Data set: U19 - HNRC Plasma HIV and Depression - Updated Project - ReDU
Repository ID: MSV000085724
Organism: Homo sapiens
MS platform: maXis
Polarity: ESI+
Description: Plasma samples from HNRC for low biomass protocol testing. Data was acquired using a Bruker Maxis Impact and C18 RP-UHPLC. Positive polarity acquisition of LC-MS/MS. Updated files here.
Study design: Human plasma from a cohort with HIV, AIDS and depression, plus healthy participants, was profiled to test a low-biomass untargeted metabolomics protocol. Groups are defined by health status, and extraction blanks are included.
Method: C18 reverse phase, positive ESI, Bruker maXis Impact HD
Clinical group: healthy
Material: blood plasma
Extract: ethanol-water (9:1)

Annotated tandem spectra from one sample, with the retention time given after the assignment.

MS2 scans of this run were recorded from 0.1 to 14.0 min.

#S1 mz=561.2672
major, > 33 %: 159.0915 [C10H11N2+] | moderate, 8–33 %: 130.0656 [C9H8N+]	132.0808 [C9H10N+]	147.0772 [C5H11N2O3+]	160.0941	170.0581	201.1239 [C9H17N2O3+]	299.1034	316.1322 [C18H20O5+•]	333.1540 [C15H25O8+] | minor, ≤ 8 %: 86.0969	101.0721	141.1022	158.0986	183.1149	229.1158	300.1074	317.1354	334.1566
Call: C26H37N6O8+; most likely C26H36N6O8 as [M+H]+. No structure assigned. Likely class: Polypeptides. (p = 0.99). tR 3.8 min.
Ranked candidates for C26H36N6O8 [M+H]+: CCC(C)C(NC(=O)C(N)CC(=O)O)C(=O)NC(Cc1c[nH]c2ccccc12)C(=O)NC(CCC(N)=O)C(=O)O (in silico) (0.11); CC(C)CC(NC(=O)C(N)CC(=O)O)C(=O)NC(Cc1c[nH]c2ccccc12)C(=O)NC(CCC(N)=O)C(=O)O (in silico) (0.07); something else (0.82)

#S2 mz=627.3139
major, > 33 %: 169.1338 [C9H17N2O+]	528.2463 [C26H34N5O7+ (loss of C5H9NO)]	624.0343 | moderate, 8–33 %: 70.0663	197.1289 [C10H17N2O2+]	199.1080 [C9H15N2O3+]	227.1034	316.1285	324.1576	342.1643 [C13H22N6O5+•]	431.1935 [C21H27N4O6+ (loss of C10H16N2O2)]	432.1953	529.2501	625.0369	627.3155 [C31H43N6O8+ precursor] | minor, ≤ 8 %: 98.0587	126.0555 [C6H8NO2+]	167.1177	170.1402	188.0724	195.1158	198.1302	200.1118	205.0979 [C11H13N2O2+]	228.1097	294.1869	317.1350	325.1559	334.1404 [C16H20N3O5+]	335.1437	413.1801	423.2212	478.0024	530.2488	542.0119	560.0251
Call: C31H43N6O8+; most likely C31H42N6O8 as [M+H]+. No structure assigned. Likely class: Polypeptides. (p = 0.98). tR 3.8 min.
Ranked candidates for C31H42N6O8 [M+H]+: CC(C)C(N)C(=O)N1CCCC1C(=O)N1CCCC1C(=O)NC(CCC(=O)O)C(=O)NC(Cc1c[nH]c2ccccc12)C(=O)O (in silico) (0.23); something else (0.77)

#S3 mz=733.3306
major, > 33 %: 187.0702 [C5H9N5O3+•]	242.0766 [C9H12N3O5+]	445.2500	574.2944	645.3300 | moderate, 8–33 %: 120.0825 [C5H11FNO+]	130.0494 [C5H8NO3+]	158.0887	175.0731	175.1182	185.0566	203.0663	244.0864	260.0879	284.0877	320.1211	341.1143	359.1198	371.1227	388.2331 [C12H31FN7O6+]	389.1310	428.1452	446.1554	446.2495	561.1708 [C28H23F2N6O5+ (loss of C9H20N2O)]	575.2958	622.0296	644.0113	646.3306	680.2487	690.2350 | minor, ≤ 8 %: 141.0675 [C3H10FN2O3+]	361.1330	404.1615	556.2885	733.3287 [C37H43F2N8O6+ precursor]
Call: Level 4: C37H42F2N8O6 | [M+H]+. tR 3.8 min.

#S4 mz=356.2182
major, > 33 %: 86.0971 [C5H12N+]	197.1290 [C10H17N2O2+ (loss of C7H13NO3)] | moderate, 8–33 %: 84.0445 [C4H6NO+]	129.0670 [C5H9N2O2+]	132.1024 [C6H14NO2+]	202.1075 [C9H16NO4+ (loss of C8H14N2O)]	216.1221 | minor, ≤ 8 %: 69.0710 [C5H9+]	85.0479	87.1001	99.0470	120.0841	141.0682	145.0496 [C6H9O4+]	152.1103	198.1320	199.1330	225.1206	245.1876
Call: Composition C17H30N3O5+; not identified further. (p = 1.00). tR 4.2 min.

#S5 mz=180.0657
major, > 33 %: 105.0341 [C7H5O+ (loss of C2H5NO2)] | moderate, 8–33 %: 77.0390 [C6H5+ (loss of C3H5NO3)]	106.0364 | minor, ≤ 8 %: 71.9273	95.0493 [C6H7O+ (loss of C3H3NO2)]	134.9436	170.9637	176.9784
Call: Composition C9H10NO3+; not identified further. Likely class: Benzene and substituted derivatives. (p = 1.00). tR 1.8 min.
